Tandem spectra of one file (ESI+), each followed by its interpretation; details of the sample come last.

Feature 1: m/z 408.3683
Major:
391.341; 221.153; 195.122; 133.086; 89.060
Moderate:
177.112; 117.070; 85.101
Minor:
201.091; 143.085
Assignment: Fragments: 391.341 C22H47O5+, 195.122 C8H19O5+, 85.101 C6H13+. C22H50NO5+; most likely C22H46O5 as [M+NH4]+. No structure assigned. Class: Organooxygen compounds. RT 5.7 min.
Candidates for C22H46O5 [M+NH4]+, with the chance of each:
  2-[2-[2-(2-tetradecoxyethoxy)ethoxy]ethoxy]ethanol, CCCCCCCCCCCCCCOCCOCCOCCOCCO 49%
  CCCCCCCCCCC(C)CCOCCOCCOCCOCCO (in silico) 3%
  none of these 48%

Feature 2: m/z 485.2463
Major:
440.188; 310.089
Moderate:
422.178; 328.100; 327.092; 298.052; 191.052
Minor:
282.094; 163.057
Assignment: Ion formula C27H37N2O4S+; adduct and structure open. This ion alone may not settle the call. RT 5.4 min.

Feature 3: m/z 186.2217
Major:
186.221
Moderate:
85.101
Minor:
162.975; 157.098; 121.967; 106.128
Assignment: Ion formula C12H28N+; adduct and structure open. Class: Organonitrogen compounds. RT 5.5 min.

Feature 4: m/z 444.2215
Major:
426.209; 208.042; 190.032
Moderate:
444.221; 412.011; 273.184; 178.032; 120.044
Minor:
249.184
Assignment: C25H34NO4S+; most likely C25H33NO4S as [M+H]+. No structure assigned. RT 5.4 min.

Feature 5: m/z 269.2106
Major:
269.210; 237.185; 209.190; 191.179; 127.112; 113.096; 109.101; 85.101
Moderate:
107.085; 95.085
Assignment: Ion formula C16H29O3+; adduct and structure open. RT 5.2 min.

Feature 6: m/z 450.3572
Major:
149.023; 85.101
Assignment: Ion formula C27H48NO4+; adduct and structure open. Class: Benzene and substituted derivatives. RT 6.1 min.
Candidates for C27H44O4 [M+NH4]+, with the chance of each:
  2-(3,16-dimethylheptadecan-4-yloxycarbonyl)benzoic acid, CCC(C)C(CCCCCCCCCCCC(C)C)OC(=O)c1ccccc1C(=O)O 7%
  2-(2,16-dimethylheptadecan-3-yloxycarbonyl)benzoic acid, CC(C)CCCCCCCCCCCCC(OC(=O)c1ccccc1C(=O)O)C(C)C 4%
  2-O-decyl 1-O-nonyl benzene-1,2-dicarboxylate, CCCCCCCCCCOC(=O)c1ccccc1C(=O)OCCCCCCCCC 3%
  2-(3-methyloctadecan-4-yloxycarbonyl)benzoic acid, CCCCCCCCCCCCCCC(OC(=O)c1ccccc1C(=O)O)C(C)CC 3%
  2-(2-methyloctadecan-3-yloxycarbonyl)benzoic acid, CCCCCCCCCCCCCCCC(OC(=O)c1ccccc1C(=O)O)C(C)C 3%
  none of these 80%

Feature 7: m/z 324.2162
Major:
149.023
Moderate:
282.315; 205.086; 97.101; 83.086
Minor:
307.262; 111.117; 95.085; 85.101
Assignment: Fragments: 149.023 C8H5O3+, 83.086 C6H11+. C18H30NO4+; most likely C18H26O4 as [M+NH4]+. No structure assigned. Class: Benzene and substituted derivatives. RT 5.4 min.

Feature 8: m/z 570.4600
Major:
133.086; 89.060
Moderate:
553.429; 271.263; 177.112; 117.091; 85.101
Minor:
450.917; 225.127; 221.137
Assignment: Main product ions: 133.086 C6H13O3+, 89.060 C4H9O2+. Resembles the [M+NH4]+ spectrum of Polidocanol (CCCCCCCCCCCCOCCOCCOCCOCCOCCOCCOCCOCCOCCO, m/z 600.4681); the precursor differs by -CH2O. Likely C29H60O9, observed as [M+NH4]+. The formula is firmer than the structure. RT 5.6 min.

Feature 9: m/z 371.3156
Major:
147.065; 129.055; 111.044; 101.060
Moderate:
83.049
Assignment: Tentative: Di(2-ethylhexyl) adipate (C22H42O4, [M+H]+), CCCCC(CC)COC(=O)CCCCC(=O)OCC(CC)CCCC, or a close isomer. RT 5.9 min.

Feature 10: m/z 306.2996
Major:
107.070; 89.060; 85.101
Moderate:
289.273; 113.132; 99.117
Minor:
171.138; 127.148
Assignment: C17H40NO3+; most likely C17H36O3 as [M+NH4]+. No structure assigned. Class: Organooxygen compounds. RT 5.5 min.
Candidates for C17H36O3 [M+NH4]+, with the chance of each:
  2-(2-tridecoxyethoxy)ethanol, CCCCCCCCCCCCCOCCOCCO 16%
  2-[2-(11-methyldodecoxy)ethoxy]ethanol, CC(C)CCCCCCCCCCOCCOCCO 8%
  CCC(C)CCCCCCCCCOCCOCCO (in silico) 3%
  none of these 73%

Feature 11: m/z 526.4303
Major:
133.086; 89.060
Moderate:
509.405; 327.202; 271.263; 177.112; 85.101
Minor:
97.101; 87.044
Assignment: Fragments: 509.405 C27H57O8+, 327.202 C14H31O8+, 271.263 C17H35O2+, 97.101 C7H13+, 85.101 C6H13+. C27H60NO8+; most likely C27H56O8 as [M+NH4]+. No structure assigned. Class: Organooxygen compounds. RT 5.6 min.
Candidates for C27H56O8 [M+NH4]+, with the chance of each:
  CCCCCCCCCCCCCOCCOCCOCCOCCOCCOCCOCCO 19%
  CCCCCCCCCCCC(C)OCCOCCOCCOCCOCCOCCOCCO (in silico) 10%
  none of these 71%

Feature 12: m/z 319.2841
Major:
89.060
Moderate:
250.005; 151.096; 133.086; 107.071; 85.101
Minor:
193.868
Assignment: Fragment formulas: 151.096 C6H15O4+, 107.071 C4H11O3+, 85.101 C6H13+. Level 3: C18H38O4 | [M+H]+ | Triethylene Glycol Monododecyl Ether or isomer | CCCCCCCCCCCCOCCOCCOCCO Chain, branch and double-bond positions are not determined. RT 5.5 min.

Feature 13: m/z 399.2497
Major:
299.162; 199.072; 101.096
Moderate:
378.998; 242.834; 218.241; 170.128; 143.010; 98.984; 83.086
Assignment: Main product ions: 299.162 C12H28O6P+, 199.072 C6H16O5P+, 101.096 C6H13O+. C18H39O7P, [M+H]+: Tri(butoxyethyl)phosphate or an isomer (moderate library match). CCCCOCCOP(=O)(OCCOCCCC)OCCOCCCC. Compound class: Organic acids and derivatives / Organic phosphoric acids and derivatives. RT 5.3 min.

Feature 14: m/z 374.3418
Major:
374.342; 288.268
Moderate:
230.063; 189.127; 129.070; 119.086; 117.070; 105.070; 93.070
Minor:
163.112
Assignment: C25H44NO+; most likely C25H43NO as [M+H]+. No structure assigned. RT 5.4 min.

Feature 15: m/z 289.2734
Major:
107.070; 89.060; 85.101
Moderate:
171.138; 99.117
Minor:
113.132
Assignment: C17H37O3+; most likely C17H36O3 as [M+H]+. No structure assigned. RT 5.5 min.

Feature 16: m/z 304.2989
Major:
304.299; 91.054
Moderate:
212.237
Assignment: Peaks explained: 212.237 C14H30N+, 91.054 C7H7+. Ion formula C21H38N+; adduct and structure open. Class: Benzene and substituted derivatives. RT 5.2 min.

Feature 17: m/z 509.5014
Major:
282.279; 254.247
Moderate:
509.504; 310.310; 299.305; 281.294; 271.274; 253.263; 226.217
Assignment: C32H65N2O2+; most likely C32H64N2O2 as [M+H]+. No structure assigned. Class: Fatty Acyls. RT 5.6 min.
Candidates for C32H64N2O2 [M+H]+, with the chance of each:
  N-[2-(tetradecanoylamino)ethyl]hexadecanamide, CCCCCCCCCCCCCCCC(=O)NCCNC(=O)CCCCCCCCCCCCC 50%
  none of these 50%

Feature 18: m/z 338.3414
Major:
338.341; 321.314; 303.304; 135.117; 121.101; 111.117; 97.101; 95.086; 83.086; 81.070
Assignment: Ion formula C22H44NO+; adduct and structure open. Class: Fatty Acyls. RT 6.2 min.

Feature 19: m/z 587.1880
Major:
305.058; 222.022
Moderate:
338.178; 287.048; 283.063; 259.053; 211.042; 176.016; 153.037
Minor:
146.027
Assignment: C29H35N2O7S2+; most likely C29H34N2O7S2 as [M+H]+. No structure assigned. RT 5.3 min.

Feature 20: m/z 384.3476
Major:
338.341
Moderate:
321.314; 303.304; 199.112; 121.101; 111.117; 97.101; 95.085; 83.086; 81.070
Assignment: C23H46NO3+; most likely C23H45NO3 as [M+H]+. No structure assigned. RT 5.8 min.
Candidates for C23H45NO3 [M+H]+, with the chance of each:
  23-amino-23-oxotricosanoic acid, NC(=O)CCCCCCCCCCCCCCCCCCCCCC(=O)O 14%
  none of these 86%

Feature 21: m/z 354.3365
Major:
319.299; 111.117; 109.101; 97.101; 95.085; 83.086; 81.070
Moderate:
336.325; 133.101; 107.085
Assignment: Ion formula C22H44NO2+; adduct and structure open. RT 5.7 min.

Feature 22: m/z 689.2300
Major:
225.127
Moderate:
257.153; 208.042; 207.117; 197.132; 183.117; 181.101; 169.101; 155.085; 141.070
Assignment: Main product ions: 208.042 C10H10NO2S+, 197.132 C15H17+, 183.117 C14H15+. Level 4: C22H45N2O20S+. RT 5.6 min.

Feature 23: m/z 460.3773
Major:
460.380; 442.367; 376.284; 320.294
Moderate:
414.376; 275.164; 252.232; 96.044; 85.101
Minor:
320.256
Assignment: Ion formula C29H50NO3+; adduct and structure open. RT 5.9 min.

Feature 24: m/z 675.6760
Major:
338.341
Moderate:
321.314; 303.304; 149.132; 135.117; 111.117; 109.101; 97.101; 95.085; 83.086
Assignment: Fragment formulas: 338.341 C22H44NO+, 321.314 C22H41O+, 303.304 C22H39+. Ion formula C44H87N2O2+; adduct and structure open. RT 6.2 min.

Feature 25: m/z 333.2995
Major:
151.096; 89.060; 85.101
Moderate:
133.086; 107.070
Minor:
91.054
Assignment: Ion formula C19H41O4+; adduct and structure open. Class: Organooxygen compounds. RT 5.5 min.

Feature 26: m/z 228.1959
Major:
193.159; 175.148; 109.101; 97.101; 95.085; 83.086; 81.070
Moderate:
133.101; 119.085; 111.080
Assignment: Ion formula C13H26NO2+; adduct and structure open. Class: Fatty Acyls. RT 5.8 min.

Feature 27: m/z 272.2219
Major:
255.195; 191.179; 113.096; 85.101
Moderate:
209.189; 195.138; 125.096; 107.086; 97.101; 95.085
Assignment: Fragment formulas: 255.195 C15H27O3+, 191.179 C14H23+, 113.096 C7H13O+, 85.101 C6H13+. Ion formula C15H30NO3+; adduct and structure open. RT 5.2 min.

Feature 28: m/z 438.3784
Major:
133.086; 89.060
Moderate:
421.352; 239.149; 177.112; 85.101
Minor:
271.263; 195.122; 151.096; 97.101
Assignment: Assigned ions: 421.352 C23H49O6+, 239.149 C10H23O6+, 151.096 C6H15O4+, 85.101 C6H13+. C23H52NO6+; most likely C23H48O6 as [M+NH4]+. No structure assigned. RT 5.6 min.
Candidates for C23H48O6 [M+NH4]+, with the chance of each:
  2-[2-[2-[2-(2-tridecoxyethoxy)ethoxy]ethoxy]ethoxy]ethanol, CCCCCCCCCCCCCOCCOCCOCCOCCOCCO 30%
  none of these 70%

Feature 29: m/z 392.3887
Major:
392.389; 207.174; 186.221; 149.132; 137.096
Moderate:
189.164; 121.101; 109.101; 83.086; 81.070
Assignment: Main product ions: 186.221 C12H28N+, 137.096 C9H13O+. Best ion formula, uncertain: C26H50NO+. RT 5.5 min.

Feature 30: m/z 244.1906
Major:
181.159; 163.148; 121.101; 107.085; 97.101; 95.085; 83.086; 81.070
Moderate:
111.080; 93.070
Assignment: Ion formula C13H26NO3+; adduct and structure open. RT 5.8 min.

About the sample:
Sample origin: Pseudomonas
Acquired on: Q Exactive
Preparation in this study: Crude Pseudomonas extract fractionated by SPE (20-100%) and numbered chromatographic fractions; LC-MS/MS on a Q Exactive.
This injection: fraction: 11
Project: Fractions Pseudomonas
